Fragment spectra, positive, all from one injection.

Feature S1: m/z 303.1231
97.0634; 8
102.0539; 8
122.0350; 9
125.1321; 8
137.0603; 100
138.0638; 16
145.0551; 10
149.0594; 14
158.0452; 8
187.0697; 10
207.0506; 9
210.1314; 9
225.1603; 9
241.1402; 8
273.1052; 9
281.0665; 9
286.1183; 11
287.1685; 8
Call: Ion formula C17H19O5+; adduct and structure open. Confidence 0.97. It comes off at 2.4 min.
Peaks:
137.0603 C8H9O2+
149.0594 C9H9O2+
286.1183 C17H18O4+•

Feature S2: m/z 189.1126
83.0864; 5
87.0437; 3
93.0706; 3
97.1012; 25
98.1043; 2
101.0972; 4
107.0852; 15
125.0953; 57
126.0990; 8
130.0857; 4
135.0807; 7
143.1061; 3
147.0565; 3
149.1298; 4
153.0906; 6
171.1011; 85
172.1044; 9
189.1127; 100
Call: C9H16O4, seen as [M+H]+. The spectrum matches Azelaic acid, C(=O)(O)CCCCCCCC(=O)O (MSI level 2). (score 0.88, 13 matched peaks). It comes off at 3.6 min.
Peaks:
83.0864 C6H11+
93.0706 C7H9+
97.1012 C7H13+
101.0972 C6H13O+
107.0852 C8H11+
125.0953 C8H13O+
135.0807 C9H11O+
143.1061 C8H15O2+
153.0906 C9H13O2+
171.1011 C9H15O3+
189.1127 C9H17O4+ precursor

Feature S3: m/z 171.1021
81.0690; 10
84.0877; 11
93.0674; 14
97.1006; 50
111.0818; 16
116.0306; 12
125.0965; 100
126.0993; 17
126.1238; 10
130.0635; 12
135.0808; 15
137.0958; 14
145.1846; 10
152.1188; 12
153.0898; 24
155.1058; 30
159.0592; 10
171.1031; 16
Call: Ion formula C9H15O3+; adduct and structure open. Confidence 1.00. It comes off at 3.7 min.
Peaks:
81.0690 C6H9+
97.1006 C7H13+
125.0965 C8H13O+
135.0808 C9H11O+
171.1031 C9H15O3+ precursor

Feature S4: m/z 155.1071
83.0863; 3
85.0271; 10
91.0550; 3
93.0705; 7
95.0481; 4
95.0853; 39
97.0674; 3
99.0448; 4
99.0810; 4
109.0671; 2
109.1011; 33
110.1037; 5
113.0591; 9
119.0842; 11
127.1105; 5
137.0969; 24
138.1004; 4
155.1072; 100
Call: Ion formula C9H15O2+; adduct and structure open. Confidence 1.00. It comes off at 4.0 min.
Peaks:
83.0863 C6H11+
91.0550 C7H7+
93.0705 C7H9+
95.0481 C6H7O+
95.0853 C7H11+
99.0448 C5H7O2+
99.0810 C6H11O+
109.1011 C8H13+
113.0591 C6H9O2+
137.0969 C9H13O+
155.1072 C9H15O2+ precursor

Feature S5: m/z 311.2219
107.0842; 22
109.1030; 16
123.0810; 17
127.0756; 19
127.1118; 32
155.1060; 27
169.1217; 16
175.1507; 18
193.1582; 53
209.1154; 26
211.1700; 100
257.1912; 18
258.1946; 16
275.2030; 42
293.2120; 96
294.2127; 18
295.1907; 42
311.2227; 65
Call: Ion formula C18H31O4+; adduct and structure open. Confidence 0.99. It comes off at 4.2 min.
Peaks:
123.0810 C8H11O+
127.0756 C7H11O2+
127.1118 C8H15O+
155.1060 C9H15O2+
169.1217 C10H17O2+
193.1582 C13H21O+
211.1700 C13H23O2+
257.1912 C18H25O+
293.2120 C18H29O3+
295.1907 C17H27O4+
311.2227 C18H31O4+ precursor

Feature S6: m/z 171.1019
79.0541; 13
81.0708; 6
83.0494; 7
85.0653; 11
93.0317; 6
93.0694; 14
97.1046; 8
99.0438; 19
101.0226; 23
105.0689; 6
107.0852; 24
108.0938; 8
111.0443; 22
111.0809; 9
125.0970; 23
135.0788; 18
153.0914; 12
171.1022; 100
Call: Ion formula C9H15O3+; adduct and structure open. Confidence 1.00. It comes off at 4.3 min.
Peaks:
79.0541 C6H7+
81.0708 C6H9+
83.0494 C5H7O+
85.0653 C5H9O+
93.0694 C7H9+
99.0438 C5H7O2+
101.0226 C4H5O3+
105.0689 C8H9+
107.0852 C8H11+
111.0443 C6H7O2+
111.0809 C7H11O+
125.0970 C8H13O+
153.0914 C9H13O2+
171.1022 C9H15O3+ precursor

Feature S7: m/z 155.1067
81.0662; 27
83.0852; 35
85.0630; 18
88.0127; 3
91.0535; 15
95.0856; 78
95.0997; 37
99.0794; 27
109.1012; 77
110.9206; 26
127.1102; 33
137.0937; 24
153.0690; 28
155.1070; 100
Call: Ion formula C9H15O2+; adduct and structure open. Confidence 1.00. It comes off at 4.5 min.
Peaks:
83.0852 C6H11+
91.0535 C7H7+
95.0856 C7H11+
99.0794 C6H11O+
109.1012 C8H13+
155.1070 C9H15O2+ precursor

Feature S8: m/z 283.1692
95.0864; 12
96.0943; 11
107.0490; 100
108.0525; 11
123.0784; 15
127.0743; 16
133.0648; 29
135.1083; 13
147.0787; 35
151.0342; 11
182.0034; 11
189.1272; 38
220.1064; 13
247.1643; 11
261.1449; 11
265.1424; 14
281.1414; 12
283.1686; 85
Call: Ion formula C19H23O2+; adduct and structure open. Confidence 0.94. It comes off at 4.7 min.
Peaks:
95.0864 C7H11+
107.0490 C7H7O+
127.0743 C7H11O2+
133.0648 C9H9O+
189.1272 C13H17O+
283.1686 C19H23O2+ precursor

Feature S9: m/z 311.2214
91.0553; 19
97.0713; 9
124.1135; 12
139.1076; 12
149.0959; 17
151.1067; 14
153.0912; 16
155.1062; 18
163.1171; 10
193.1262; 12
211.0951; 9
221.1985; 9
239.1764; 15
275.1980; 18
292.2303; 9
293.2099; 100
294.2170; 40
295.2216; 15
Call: Ion formula C18H31O4+; adduct and structure open. Confidence 0.96. It comes off at 6.0 min.
Peaks:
91.0553 C7H7+
149.0959 C10H13O+
153.0912 C9H13O2+
155.1062 C9H15O2+
211.0951 C11H15O4+
293.2099 C18H29O3+
294.2170 C18H30O3+•

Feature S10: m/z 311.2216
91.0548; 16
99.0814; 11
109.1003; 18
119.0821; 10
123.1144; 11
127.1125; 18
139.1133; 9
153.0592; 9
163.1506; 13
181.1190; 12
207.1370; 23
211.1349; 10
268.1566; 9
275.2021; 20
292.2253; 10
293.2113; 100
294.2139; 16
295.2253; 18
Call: Ion formula C18H31O4+; adduct and structure open. Confidence 0.98. It comes off at 6.1 min.
Peaks:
91.0548 C7H7+
99.0814 C6H11O+
109.1003 C8H13+
127.1125 C8H15O+
207.1370 C13H19O2+
275.2021 C18H27O2+
293.2113 C18H29O3+

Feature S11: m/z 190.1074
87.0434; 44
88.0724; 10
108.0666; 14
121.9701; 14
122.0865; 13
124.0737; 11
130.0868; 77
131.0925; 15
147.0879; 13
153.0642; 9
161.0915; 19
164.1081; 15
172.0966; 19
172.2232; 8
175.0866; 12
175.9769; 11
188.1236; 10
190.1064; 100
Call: Ion formula C8H16NO4+; adduct and structure open. Confidence 0.90. It comes off at 9.2 min.
Peaks:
87.0434 C4H7O2+
108.0666 C3H10NO3+
130.0868 C6H12NO2+
172.0966 C8H14NO3+
190.1064 C8H16NO4+ precursor

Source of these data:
Species: Homo sapiens
Instrument: maXis
Run details: material: house wall surface swab
Project: Amazon urbanization skin and environmental samples
